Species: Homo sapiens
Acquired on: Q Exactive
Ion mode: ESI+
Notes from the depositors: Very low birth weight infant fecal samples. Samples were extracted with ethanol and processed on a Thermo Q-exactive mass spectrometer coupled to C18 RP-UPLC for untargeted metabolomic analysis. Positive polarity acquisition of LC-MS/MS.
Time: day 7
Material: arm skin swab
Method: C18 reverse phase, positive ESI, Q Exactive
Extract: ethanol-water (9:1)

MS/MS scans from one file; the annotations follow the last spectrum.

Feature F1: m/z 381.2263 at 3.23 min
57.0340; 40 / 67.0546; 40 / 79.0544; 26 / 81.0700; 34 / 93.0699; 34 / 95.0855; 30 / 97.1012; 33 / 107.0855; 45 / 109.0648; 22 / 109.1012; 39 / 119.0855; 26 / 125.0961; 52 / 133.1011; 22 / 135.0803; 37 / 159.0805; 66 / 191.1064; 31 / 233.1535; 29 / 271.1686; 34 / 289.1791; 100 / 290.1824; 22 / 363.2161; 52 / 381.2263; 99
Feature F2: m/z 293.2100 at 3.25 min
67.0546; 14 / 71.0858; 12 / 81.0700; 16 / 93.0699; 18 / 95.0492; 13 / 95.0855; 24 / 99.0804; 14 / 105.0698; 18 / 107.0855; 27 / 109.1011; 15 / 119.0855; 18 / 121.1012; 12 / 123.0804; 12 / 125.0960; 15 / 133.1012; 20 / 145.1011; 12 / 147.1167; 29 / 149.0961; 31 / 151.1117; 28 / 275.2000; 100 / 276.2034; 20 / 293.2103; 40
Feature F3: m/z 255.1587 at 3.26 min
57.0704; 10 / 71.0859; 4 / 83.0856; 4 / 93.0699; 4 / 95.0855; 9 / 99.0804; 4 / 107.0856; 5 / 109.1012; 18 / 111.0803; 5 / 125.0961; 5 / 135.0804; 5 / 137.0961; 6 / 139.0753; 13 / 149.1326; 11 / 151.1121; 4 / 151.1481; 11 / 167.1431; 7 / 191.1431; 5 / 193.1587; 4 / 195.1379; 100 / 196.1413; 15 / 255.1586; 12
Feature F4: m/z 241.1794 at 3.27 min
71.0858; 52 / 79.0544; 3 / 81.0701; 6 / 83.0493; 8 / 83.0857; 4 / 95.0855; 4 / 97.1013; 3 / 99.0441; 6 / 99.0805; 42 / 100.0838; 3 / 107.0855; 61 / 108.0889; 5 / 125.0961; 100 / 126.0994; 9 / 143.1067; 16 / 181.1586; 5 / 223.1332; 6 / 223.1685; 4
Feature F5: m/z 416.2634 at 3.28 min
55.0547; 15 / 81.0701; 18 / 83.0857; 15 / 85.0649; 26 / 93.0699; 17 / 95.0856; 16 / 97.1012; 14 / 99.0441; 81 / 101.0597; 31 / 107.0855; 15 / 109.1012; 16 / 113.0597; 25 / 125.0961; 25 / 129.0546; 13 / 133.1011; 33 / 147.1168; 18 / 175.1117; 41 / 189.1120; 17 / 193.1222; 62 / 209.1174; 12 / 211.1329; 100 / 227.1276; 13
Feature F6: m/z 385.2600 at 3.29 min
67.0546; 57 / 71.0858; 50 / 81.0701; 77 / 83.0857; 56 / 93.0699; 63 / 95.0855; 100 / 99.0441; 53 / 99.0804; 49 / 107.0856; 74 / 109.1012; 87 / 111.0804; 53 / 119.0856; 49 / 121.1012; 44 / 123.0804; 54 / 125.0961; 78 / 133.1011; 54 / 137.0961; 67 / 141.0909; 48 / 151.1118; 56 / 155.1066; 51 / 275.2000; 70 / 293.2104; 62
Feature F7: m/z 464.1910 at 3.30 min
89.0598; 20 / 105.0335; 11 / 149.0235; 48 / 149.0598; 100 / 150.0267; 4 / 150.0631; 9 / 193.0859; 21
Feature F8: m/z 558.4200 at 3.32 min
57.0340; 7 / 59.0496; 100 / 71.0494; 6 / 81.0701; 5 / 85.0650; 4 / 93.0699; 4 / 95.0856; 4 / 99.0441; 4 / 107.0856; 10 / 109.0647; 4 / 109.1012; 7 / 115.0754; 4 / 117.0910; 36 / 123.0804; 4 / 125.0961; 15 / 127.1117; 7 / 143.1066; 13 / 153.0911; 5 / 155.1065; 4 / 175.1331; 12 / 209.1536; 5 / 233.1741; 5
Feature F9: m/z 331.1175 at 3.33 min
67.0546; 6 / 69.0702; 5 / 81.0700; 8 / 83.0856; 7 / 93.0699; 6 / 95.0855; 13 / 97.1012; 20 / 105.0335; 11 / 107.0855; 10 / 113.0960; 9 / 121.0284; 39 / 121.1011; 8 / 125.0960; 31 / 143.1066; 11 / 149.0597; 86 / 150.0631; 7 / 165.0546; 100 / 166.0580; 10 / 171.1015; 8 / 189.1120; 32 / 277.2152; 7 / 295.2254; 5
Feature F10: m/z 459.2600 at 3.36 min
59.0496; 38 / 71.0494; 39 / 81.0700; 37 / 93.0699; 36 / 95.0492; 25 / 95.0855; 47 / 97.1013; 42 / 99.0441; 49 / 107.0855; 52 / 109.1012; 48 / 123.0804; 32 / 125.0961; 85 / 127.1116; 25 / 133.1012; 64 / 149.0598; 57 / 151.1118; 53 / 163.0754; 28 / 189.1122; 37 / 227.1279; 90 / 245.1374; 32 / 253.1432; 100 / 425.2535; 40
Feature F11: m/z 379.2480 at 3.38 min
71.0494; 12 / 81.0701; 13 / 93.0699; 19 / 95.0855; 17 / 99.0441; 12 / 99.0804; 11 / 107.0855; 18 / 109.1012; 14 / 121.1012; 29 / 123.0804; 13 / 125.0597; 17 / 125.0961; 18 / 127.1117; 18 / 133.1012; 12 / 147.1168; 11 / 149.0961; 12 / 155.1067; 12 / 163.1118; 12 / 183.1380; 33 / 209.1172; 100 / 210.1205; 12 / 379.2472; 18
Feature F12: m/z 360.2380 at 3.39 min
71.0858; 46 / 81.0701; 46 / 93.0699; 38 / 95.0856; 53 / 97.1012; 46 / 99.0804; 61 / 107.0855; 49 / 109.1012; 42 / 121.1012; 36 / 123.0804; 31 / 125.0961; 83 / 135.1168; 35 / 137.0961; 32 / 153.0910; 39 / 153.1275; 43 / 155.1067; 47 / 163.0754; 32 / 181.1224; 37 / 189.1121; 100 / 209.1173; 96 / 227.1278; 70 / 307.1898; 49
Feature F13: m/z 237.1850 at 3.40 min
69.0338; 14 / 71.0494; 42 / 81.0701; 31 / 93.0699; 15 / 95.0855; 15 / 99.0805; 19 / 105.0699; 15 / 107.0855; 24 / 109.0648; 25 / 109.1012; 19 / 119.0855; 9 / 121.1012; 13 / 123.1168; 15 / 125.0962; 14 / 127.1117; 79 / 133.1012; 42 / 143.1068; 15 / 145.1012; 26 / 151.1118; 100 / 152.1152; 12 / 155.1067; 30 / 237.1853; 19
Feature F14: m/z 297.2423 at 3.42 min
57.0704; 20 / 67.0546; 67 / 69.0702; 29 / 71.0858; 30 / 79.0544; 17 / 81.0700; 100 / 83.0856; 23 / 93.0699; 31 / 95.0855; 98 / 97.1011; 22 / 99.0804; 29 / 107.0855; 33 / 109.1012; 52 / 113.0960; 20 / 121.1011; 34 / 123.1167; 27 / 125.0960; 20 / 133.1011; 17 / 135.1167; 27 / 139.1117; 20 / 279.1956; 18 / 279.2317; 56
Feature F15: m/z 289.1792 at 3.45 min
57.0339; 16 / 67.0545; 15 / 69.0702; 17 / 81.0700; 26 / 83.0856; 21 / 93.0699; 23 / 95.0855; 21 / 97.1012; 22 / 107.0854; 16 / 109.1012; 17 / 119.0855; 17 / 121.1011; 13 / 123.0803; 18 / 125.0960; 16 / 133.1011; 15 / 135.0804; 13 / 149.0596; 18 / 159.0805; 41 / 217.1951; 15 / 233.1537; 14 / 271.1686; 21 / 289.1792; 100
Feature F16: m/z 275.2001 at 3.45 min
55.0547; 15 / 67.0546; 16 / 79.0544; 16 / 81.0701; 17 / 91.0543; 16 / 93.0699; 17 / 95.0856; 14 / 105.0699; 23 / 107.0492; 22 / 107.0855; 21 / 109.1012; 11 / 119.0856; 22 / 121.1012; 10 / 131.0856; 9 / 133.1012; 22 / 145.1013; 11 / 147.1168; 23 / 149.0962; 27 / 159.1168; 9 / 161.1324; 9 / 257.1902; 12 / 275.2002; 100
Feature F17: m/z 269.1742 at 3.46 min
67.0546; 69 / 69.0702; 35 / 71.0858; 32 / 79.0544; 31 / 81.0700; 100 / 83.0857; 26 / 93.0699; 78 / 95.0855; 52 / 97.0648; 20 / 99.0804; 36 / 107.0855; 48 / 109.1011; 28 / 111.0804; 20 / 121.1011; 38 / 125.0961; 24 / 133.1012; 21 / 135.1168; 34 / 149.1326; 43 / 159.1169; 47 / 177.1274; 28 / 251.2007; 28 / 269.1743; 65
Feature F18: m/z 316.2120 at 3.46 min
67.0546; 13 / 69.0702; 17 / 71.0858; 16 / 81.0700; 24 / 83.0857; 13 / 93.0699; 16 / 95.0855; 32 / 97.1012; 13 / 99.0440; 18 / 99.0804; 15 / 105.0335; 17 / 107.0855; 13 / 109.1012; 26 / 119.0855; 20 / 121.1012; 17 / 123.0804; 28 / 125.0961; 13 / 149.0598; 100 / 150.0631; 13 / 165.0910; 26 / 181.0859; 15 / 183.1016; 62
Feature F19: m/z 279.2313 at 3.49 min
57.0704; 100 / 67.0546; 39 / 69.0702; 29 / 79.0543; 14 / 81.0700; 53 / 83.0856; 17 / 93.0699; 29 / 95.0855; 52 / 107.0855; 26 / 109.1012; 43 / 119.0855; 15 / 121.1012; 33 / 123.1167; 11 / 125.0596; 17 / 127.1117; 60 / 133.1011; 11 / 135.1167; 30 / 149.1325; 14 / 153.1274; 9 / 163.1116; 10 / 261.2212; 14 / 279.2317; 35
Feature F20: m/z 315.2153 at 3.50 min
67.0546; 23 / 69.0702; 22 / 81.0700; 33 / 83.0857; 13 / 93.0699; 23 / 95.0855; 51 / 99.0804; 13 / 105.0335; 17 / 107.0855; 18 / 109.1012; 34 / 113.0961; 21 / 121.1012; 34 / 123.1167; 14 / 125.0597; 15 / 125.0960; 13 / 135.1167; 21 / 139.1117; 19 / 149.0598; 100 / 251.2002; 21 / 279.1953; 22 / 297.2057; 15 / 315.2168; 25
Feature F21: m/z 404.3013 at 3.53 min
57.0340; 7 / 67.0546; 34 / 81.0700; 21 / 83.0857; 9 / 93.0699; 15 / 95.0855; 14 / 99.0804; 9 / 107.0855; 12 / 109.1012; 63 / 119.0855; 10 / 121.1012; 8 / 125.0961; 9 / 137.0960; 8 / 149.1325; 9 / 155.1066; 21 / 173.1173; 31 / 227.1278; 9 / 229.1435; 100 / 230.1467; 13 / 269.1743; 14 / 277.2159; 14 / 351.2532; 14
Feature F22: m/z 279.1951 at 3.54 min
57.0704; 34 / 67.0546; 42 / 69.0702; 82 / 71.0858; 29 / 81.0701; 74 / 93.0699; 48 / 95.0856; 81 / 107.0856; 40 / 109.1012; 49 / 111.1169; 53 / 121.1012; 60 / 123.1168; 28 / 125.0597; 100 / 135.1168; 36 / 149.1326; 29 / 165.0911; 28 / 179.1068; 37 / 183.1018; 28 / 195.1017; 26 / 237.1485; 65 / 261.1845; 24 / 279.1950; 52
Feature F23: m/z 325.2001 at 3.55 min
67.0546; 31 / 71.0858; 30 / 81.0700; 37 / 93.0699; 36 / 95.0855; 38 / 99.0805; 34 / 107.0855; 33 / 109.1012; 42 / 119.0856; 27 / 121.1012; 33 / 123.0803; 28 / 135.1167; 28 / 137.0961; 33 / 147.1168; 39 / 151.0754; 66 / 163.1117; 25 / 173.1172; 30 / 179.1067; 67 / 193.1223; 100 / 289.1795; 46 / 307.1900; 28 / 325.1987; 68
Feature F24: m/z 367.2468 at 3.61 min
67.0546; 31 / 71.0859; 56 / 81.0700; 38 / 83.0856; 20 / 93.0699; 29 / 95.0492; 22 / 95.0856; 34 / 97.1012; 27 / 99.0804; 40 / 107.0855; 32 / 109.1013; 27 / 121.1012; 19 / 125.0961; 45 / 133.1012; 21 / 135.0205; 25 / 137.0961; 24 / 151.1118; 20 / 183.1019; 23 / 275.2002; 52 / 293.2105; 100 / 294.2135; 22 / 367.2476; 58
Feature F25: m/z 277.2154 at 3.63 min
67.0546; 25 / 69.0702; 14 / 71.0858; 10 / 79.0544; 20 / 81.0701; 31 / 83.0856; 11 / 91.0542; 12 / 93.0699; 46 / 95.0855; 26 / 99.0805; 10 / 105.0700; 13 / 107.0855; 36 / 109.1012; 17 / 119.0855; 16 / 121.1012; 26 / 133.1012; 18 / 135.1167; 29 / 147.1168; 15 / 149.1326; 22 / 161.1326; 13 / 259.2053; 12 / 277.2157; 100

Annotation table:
F1 (381.2263): The ion is C21H33O6+.
Annotated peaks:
- 57.0340 C3H5O+
- 67.0546 C5H7+
- 79.0544 C6H7+
- 81.0700 C6H9+
- 93.0699 C7H9+
- 95.0855 C7H11+
- 97.1012 C7H13+
- 107.0855 C8H11+
- 109.0648 C7H9O+
- 109.1012 C8H13+
- 119.0855 C9H11+
- 133.1011 C10H13+
- 135.0803 C9H11O+
- 159.0805 C11H11O+
- 191.1064 C12H15O2+
- 233.1535 C15H21O2+
- 271.1686 C18H23O2+
- 289.1791 C18H25O3+ (loss of C3H8O3)
- 363.2161 C21H31O5+ (loss of H2O)
- 381.2263 precursor
F2 (293.2100): The ion is C18H29O3+. Class: Fatty Acyls.
Annotated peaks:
- 67.0546 C5H7+
- 71.0858 C5H11+
- 81.0700 C6H9+
- 93.0699 C7H9+
- 95.0492 C6H7O+
- 95.0855 C7H11+
- 99.0804 C6H11O+
- 105.0698 C8H9+
- 107.0855 C8H11+
- 109.1011 C8H13+
- 119.0855 C9H11+
- 121.1012 C9H13+
- 133.1012 C10H13+
- 145.1011 C11H13+
- 147.1167 C11H15+
- 149.0961 C10H13O+
- 151.1117 C10H15O+
- 275.2000 C18H27O2+ (loss of H2O)
- 293.2103 precursor
F3 (255.1587): The ion is C14H23O4+.
Annotated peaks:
- 57.0704 C4H9+
- 71.0859 C5H11+
- 83.0856 C6H11+
- 93.0699 C7H9+
- 95.0855 C7H11+
- 107.0856 C8H11+
- 109.1012 C8H13+
- 111.0803 C7H11O+
- 135.0804 C9H11O+
- 137.0961 C9H13O+
- 139.0753 C8H11O2+
- 149.1326 C11H17+
- 151.1481 C11H19+
- 167.1431 C11H19O+ (loss of C3H4O3)
- 191.1431 C13H19O+ (loss of CH2O2 + H2O)
- 193.1587 C13H21O+ (loss of CH2O3)
- 195.1379 C12H19O2+ (loss of C2H4O2)
- 255.1586 precursor
F4 (241.1794): Ion C14H25O3+, likely [M+H]+ of C14H24O3; structure open.
Annotated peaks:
- 71.0858 C5H11+
- 81.0701 C6H9+
- 83.0493 C5H7O+
- 83.0857 C6H11+
- 99.0441 C5H7O2+
- 99.0805 C6H11O+
- 107.0855 C8H11+
- 143.1067 C8H15O2+ (loss of C6H10O)
- 181.1586 C12H21O+ (loss of C2H4O2)
F5 (416.2634): Ion C21H38NO7+, likely [M+NH4]+ of C21H34O7; structure open.
Annotated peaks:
- 55.0547 C4H7+
- 81.0701 C6H9+
- 83.0857 C6H11+
- 85.0649 C5H9O+
- 93.0699 C7H9+
- 95.0856 C7H11+
- 97.1012 C7H13+
- 99.0441 C5H7O2+
- 101.0597 C5H9O2+
- 107.0855 C8H11+
- 109.1012 C8H13+
- 113.0597 C6H9O2+
- 129.0546 C6H9O3+
- 133.1011 C10H13+
- 147.1168 C11H15+
- 175.1117 C12H15O+
- 189.1120 C9H17O4+
- 193.1222 C12H17O2+
- 209.1174 C12H17O3+
- 211.1329 C12H19O3+
- 227.1276 C12H19O4+
F6 (385.2600): The ion is C21H37O6+. Another ion of the same compound would help confirm this.
Annotated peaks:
- 67.0546 C5H7+
- 71.0858 C5H11+
- 81.0701 C6H9+
- 83.0857 C6H11+
- 93.0699 C7H9+
- 95.0855 C7H11+
- 99.0441 C5H7O2+
- 99.0804 C6H11O+
- 107.0856 C8H11+
- 109.1012 C8H13+
- 111.0804 C7H11O+
- 119.0856 C9H11+
- 121.1012 C9H13+
- 133.1011 C10H13+
- 137.0961 C9H13O+
- 141.0909 C8H13O2+
- 151.1118 C10H15O+
- 155.1066 C9H15O2+
- 275.2000 C18H27O2+
- 293.2104 C18H29O3+ (loss of C3H8O3)
F7 (464.1910): Ion C23H30NO9+, likely [M+NH4]+ of C23H26O9; structure open. Class: Benzene and substituted derivatives.
Annotated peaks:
- 89.0598 C4H9O2+
- 105.0335 C7H5O+
- 149.0235 C8H5O3+
- 149.0598 C9H9O2+
- 193.0859 C11H13O3+
Candidates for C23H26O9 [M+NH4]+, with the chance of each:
- 23% O=C(OCCOCCOC(=O)c1ccccc1C(=O)OCCOCCO)c1ccccc1 (in silico)
- 77% other
F8 (558.4200): C27H56O10, seen as [M+NH4]+; assigned to PPG (9), CC(O)COC(C)COC(C)COC(C)COC(C)COC(C)COC(C)COC(C)COC(C)CO.
Annotated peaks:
- 57.0340 C3H5O+
- 59.0496 C3H7O+
- 71.0494 C4H7O+
- 81.0701 C6H9+
- 85.0650 C5H9O+
- 95.0856 C7H11+
- 99.0441 C5H7O2+
- 107.0856 C8H11+
- 109.0647 C7H9O+
- 109.1012 C8H13+
- 115.0754 C6H11O2+
- 117.0910 C6H13O2+
- 127.1117 C8H15O+
- 143.1066 C8H15O2+
- 153.0911 C9H13O2+
- 155.1065 C9H15O2+
- 175.1331 C9H19O3+
- 209.1536 C13H21O2+
- 233.1741 C12H25O4+
Candidates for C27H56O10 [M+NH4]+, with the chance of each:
- 91% PPG (9), CC(O)COC(C)COC(C)COC(C)COC(C)COC(C)COC(C)COC(C)COC(C)CO
- 9% other
F9 (331.1175): Ion C18H19O6+, likely [M+H]+ of C18H18O6; structure open.
Annotated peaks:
- 67.0546 C5H7+
- 69.0702 C5H9+
- 81.0700 C6H9+
- 83.0856 C6H11+
- 93.0699 C7H9+
- 95.0855 C7H11+
- 97.1012 C7H13+
- 105.0335 C7H5O+
- 107.0855 C8H11+
- 113.0960 C7H13O+
- 121.0284 C7H5O2+
- 121.1011 C9H13+
- 149.0597 C9H9O2+
- 165.0546 C9H9O3+
Candidates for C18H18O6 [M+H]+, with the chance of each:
- 15% O=C(OCCOCCOC(=O)c1ccc(O)cc1)c1ccccc1 (in silico)
- 3% O=C(OCCOCCOC(=O)c1ccccc1O)c1ccccc1 (in silico)
- 82% other
F10 (459.2600): The ion is C23H39O9+.
Annotated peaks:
- 59.0496 C3H7O+
- 71.0494 C4H7O+
- 81.0700 C6H9+
- 93.0699 C7H9+
- 95.0492 C6H7O+
- 95.0855 C7H11+
- 97.1013 C7H13+
- 99.0441 C5H7O2+
- 107.0855 C8H11+
- 109.1012 C8H13+
- 127.1116 C8H15O+
- 133.1012 C10H13+
- 149.0598 C9H9O2+
- 151.1118 C10H15O+
- 163.0754 C10H11O2+
- 189.1122 C9H17O4+
- 227.1279 C12H19O4+
- 245.1374 C12H21O5+
- 253.1432 C14H21O4+
F11 (379.2480): The ion is C22H35O5+.
Annotated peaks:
- 71.0494 C4H7O+
- 81.0701 C6H9+
- 93.0699 C7H9+
- 95.0855 C7H11+
- 99.0441 C5H7O2+
- 99.0804 C6H11O+
- 107.0855 C8H11+
- 109.1012 C8H13+
- 121.1012 C9H13+
- 125.0597 C7H9O2+
- 127.1117 C8H15O+
- 133.1012 C10H13+
- 147.1168 C11H15+
- 149.0961 C10H13O+
- 155.1067 C9H15O2+
- 163.1118 C11H15O+
- 183.1380 C11H19O2+
- 209.1172 C12H17O3+
- 379.2472 precursor
F12 (360.2380): Ion C18H34NO6+, likely [M+NH4]+ of C18H30O6; structure open.
Annotated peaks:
- 71.0858 C5H11+
- 81.0701 C6H9+
- 93.0699 C7H9+
- 95.0856 C7H11+
- 97.1012 C7H13+
- 99.0804 C6H11O+
- 107.0855 C8H11+
- 109.1012 C8H13+
- 121.1012 C9H13+
- 135.1168 C10H15+
- 137.0961 C9H13O+
- 153.0910 C9H13O2+
- 153.1275 C10H17O+
- 155.1067 C9H15O2+
- 163.0754 C10H11O2+
- 181.1224 C11H17O2+
- 189.1121 C9H17O4+
- 227.1278 C12H19O4+
- 307.1898 C18H27O4+ (loss of 2 H2O + NH3)
F13 (237.1850): The ion is C15H25O2+.
Annotated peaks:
- 69.0338 C4H5O+
- 71.0494 C4H7O+
- 81.0701 C6H9+
- 93.0699 C7H9+
- 95.0855 C7H11+
- 99.0805 C6H11O+
- 105.0699 C8H9+
- 107.0855 C8H11+
- 109.0648 C7H9O+
- 109.1012 C8H13+
- 119.0855 C9H11+
- 121.1012 C9H13+
- 123.1168 C9H15+
- 127.1117 C8H15O+
- 133.1012 C10H13+
- 143.1068 C8H15O2+ (loss of C7H10)
- 151.1118 C10H15O+ (loss of C5H10O)
- 155.1067 C9H15O2+ (loss of C6H10)
- 237.1853 precursor
F14 (297.2423): The ion is C18H33O3+.
Annotated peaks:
- 57.0704 C4H9+
- 67.0546 C5H7+
- 69.0702 C5H9+
- 71.0858 C5H11+
- 79.0544 C6H7+
- 81.0700 C6H9+
- 83.0856 C6H11+
- 93.0699 C7H9+
- 95.0855 C7H11+
- 97.1011 C7H13+
- 99.0804 C6H11O+
- 107.0855 C8H11+
- 109.1012 C8H13+
- 113.0960 C7H13O+
- 121.1011 C9H13+
- 123.1167 C9H15+
- 133.1011 C10H13+
- 135.1167 C10H15+
- 139.1117 C9H15O+
- 279.2317 C18H31O2+ (loss of H2O)
F15 (289.1792): Ion C18H25O3+, likely [M+H]+ of C18H24O3; structure open.
Annotated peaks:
- 57.0339 C3H5O+
- 67.0545 C5H7+
- 69.0702 C5H9+
- 81.0700 C6H9+
- 83.0856 C6H11+
- 93.0699 C7H9+
- 95.0855 C7H11+
- 97.1012 C7H13+
- 107.0854 C8H11+
- 109.1012 C8H13+
- 119.0855 C9H11+
- 121.1011 C9H13+
- 133.1011 C10H13+
- 135.0804 C9H11O+
- 149.0596 C9H9O2+
- 159.0805 C11H11O+
- 217.1951 C16H25+ (loss of C2O3)
- 233.1537 C15H21O2+ (loss of C3H4O)
- 271.1686 C18H23O2+ (loss of H2O)
- 289.1792 precursor
F16 (275.2001): The ion is C18H27O2+. Possibly formed in the source.
Annotated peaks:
- 55.0547 C4H7+
- 67.0546 C5H7+
- 79.0544 C6H7+
- 81.0701 C6H9+
- 91.0543 C7H7+
- 93.0699 C7H9+
- 95.0856 C7H11+
- 105.0699 C8H9+
- 107.0492 C7H7O+
- 107.0855 C8H11+
- 109.1012 C8H13+
- 119.0856 C9H11+
- 121.1012 C9H13+
- 131.0856 C10H11+
- 133.1012 C10H13+
- 145.1013 C11H13+
- 147.1168 C11H15+
- 149.0962 C10H13O+
- 159.1168 C12H15+
- 161.1324 C12H17+
- 257.1902 C18H25O+ (loss of H2O)
- 275.2002 precursor
F17 (269.1742): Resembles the [M+H-H2O]+ spectrum of Dodecanedioic acid (O=C(O)CCCCCCCCCCC(=O)O, m/z 213.1485); the precursor differs by +C3H4O. That gives C15H25O4+. Treat the relationship as a lead only.
Annotated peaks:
- 67.0546 C5H7+
- 69.0702 C5H9+
- 71.0858 C5H11+
- 79.0544 C6H7+
- 81.0700 C6H9+
- 83.0857 C6H11+
- 93.0699 C7H9+
- 95.0855 C7H11+
- 97.0648 C6H9O+
- 99.0804 C6H11O+
- 107.0855 C8H11+
- 109.1011 C8H13+
- 111.0804 C7H11O+
- 121.1011 C9H13+
- 133.1012 C10H13+
- 135.1168 C10H15+
- 149.1326 C11H17+
- 159.1169 C12H15+
- 177.1274 C12H17O+ (loss of C3H8O3)
- 269.1743 precursor
F18 (316.2120): Ion C16H30NO5+, likely [M+NH4]+ of C16H26O5; structure open.
Annotated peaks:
- 67.0546 C5H7+
- 69.0702 C5H9+
- 71.0858 C5H11+
- 81.0700 C6H9+
- 83.0857 C6H11+
- 93.0699 C7H9+
- 95.0855 C7H11+
- 97.1012 C7H13+
- 99.0440 C5H7O2+
- 99.0804 C6H11O+
- 105.0335 C7H5O+
- 107.0855 C8H11+
- 109.1012 C8H13+
- 119.0855 C9H11+
- 121.1012 C9H13+
- 149.0598 C9H9O2+
- 165.0910 C10H13O2+
- 183.1016 C10H15O3+
F19 (279.2313): The ion is C18H31O2+.
Annotated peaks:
- 57.0704 C4H9+
- 67.0546 C5H7+
- 69.0702 C5H9+
- 79.0543 C6H7+
- 81.0700 C6H9+
- 83.0856 C6H11+
- 93.0699 C7H9+
- 95.0855 C7H11+
- 107.0855 C8H11+
- 109.1012 C8H13+
- 119.0855 C9H11+
- 121.1012 C9H13+
- 123.1167 C9H15+
- 125.0596 C7H9O2+
- 127.1117 C8H15O+
- 133.1011 C10H13+
- 135.1167 C10H15+
- 149.1325 C11H17+
- 153.1274 C10H17O+
- 163.1116 C11H15O+
- 261.2212 C18H29O+ (loss of H2O)
- 279.2317 precursor
F20 (315.2153): Ion C17H31O5+, likely [M+H]+ of C17H30O5; structure open.
Annotated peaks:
- 67.0546 C5H7+
- 69.0702 C5H9+
- 81.0700 C6H9+
- 83.0857 C6H11+
- 93.0699 C7H9+
- 95.0855 C7H11+
- 99.0804 C6H11O+
- 105.0335 C7H5O+
- 107.0855 C8H11+
- 109.1012 C8H13+
- 113.0961 C7H13O+
- 121.1012 C9H13+
- 123.1167 C9H15+
- 125.0597 C7H9O2+
- 135.1167 C10H15+
- 139.1117 C9H15O+
- 149.0598 C9H9O2+
- 251.2002 C16H27O2+ (loss of CH2O2 + H2O)
- 279.1953 C17H27O3+ (loss of 2 H2O)
- 297.2057 C17H29O4+ (loss of H2O)
- 315.2168 precursor
F21 (404.3013): Ion C21H42NO6+, likely [M+NH4]+ of C21H38O6; structure open.
Annotated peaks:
- 57.0340 C3H5O+
- 67.0546 C5H7+
- 81.0700 C6H9+
- 83.0857 C6H11+
- 93.0699 C7H9+
- 95.0855 C7H11+
- 99.0804 C6H11O+
- 107.0855 C8H11+
- 109.1012 C8H13+
- 119.0855 C9H11+
- 121.1012 C9H13+
- 137.0960 C9H13O+
- 149.1325 C11H17+
- 155.1066 C9H15O2+
- 173.1173 C9H17O3+
- 229.1435 C12H21O4+
- 277.2159 C18H29O2+
- 351.2532 C21H35O4+ (loss of 2 H2O + NH3)
F22 (279.1951): The ion is C17H27O3+.
Annotated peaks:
- 57.0704 C4H9+
- 67.0546 C5H7+
- 69.0702 C5H9+
- 71.0858 C5H11+
- 81.0701 C6H9+
- 93.0699 C7H9+
- 95.0856 C7H11+
- 107.0856 C8H11+
- 109.1012 C8H13+
- 111.1169 C8H15+
- 121.1012 C9H13+
- 123.1168 C9H15+
- 125.0597 C7H9O2+
- 135.1168 C10H15+
- 149.1326 C11H17+
- 165.0911 C10H13O2+
- 179.1068 C11H15O2+
- 183.1018 C10H15O3+ (loss of C7H12)
- 195.1017 C11H15O3+ (loss of C6H12)
- 237.1485 C14H21O3+ (loss of C3H6)
- 261.1845 C17H25O2+ (loss of H2O)
- 279.1950 precursor
F23 (325.2001): The ion is C18H29O5+.
Annotated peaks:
- 67.0546 C5H7+
- 71.0858 C5H11+
- 81.0700 C6H9+
- 93.0699 C7H9+
- 95.0855 C7H11+
- 99.0805 C6H11O+
- 107.0855 C8H11+
- 109.1012 C8H13+
- 119.0856 C9H11+
- 121.1012 C9H13+
- 135.1167 C10H15+
- 137.0961 C9H13O+
- 147.1168 C11H15+
- 151.0754 C9H11O2+
- 163.1117 C11H15O+
- 173.1172 C9H17O3+
- 179.1067 C11H15O2+
- 193.1223 C12H17O2+
- 289.1795 C18H25O3+ (loss of 2 H2O)
- 307.1900 C18H27O4+ (loss of H2O)
- 325.1987 precursor
F24 (367.2468): The ion is C21H35O5+.
Annotated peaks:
- 67.0546 C5H7+
- 71.0859 C5H11+
- 81.0700 C6H9+
- 83.0856 C6H11+
- 93.0699 C7H9+
- 95.0492 C6H7O+
- 95.0856 C7H11+
- 97.1012 C7H13+
- 99.0804 C6H11O+
- 107.0855 C8H11+
- 109.1013 C8H13+
- 121.1012 C9H13+
- 133.1012 C10H13+
- 137.0961 C9H13O+
- 151.1118 C10H15O+
- 183.1019 C10H15O3+
- 275.2002 C18H27O2+ (loss of C3H8O3)
- 293.2105 C18H29O3+ (loss of C3H6O2)
- 367.2476 precursor
F25 (277.2154): The ion is C18H29O2+.
Annotated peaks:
- 67.0546 C5H7+
- 69.0702 C5H9+
- 71.0858 C5H11+
- 79.0544 C6H7+
- 81.0701 C6H9+
- 83.0856 C6H11+
- 91.0542 C7H7+
- 93.0699 C7H9+
- 95.0855 C7H11+
- 99.0805 C6H11O+
- 105.0700 C8H9+
- 107.0855 C8H11+
- 109.1012 C8H13+
- 119.0855 C9H11+
- 121.1012 C9H13+
- 133.1012 C10H13+
- 135.1167 C10H15+
- 147.1168 C11H15+
- 149.1326 C11H17+
- 161.1326 C12H17+
- 259.2053 C18H27O+ (loss of H2O)
- 277.2157 precursor
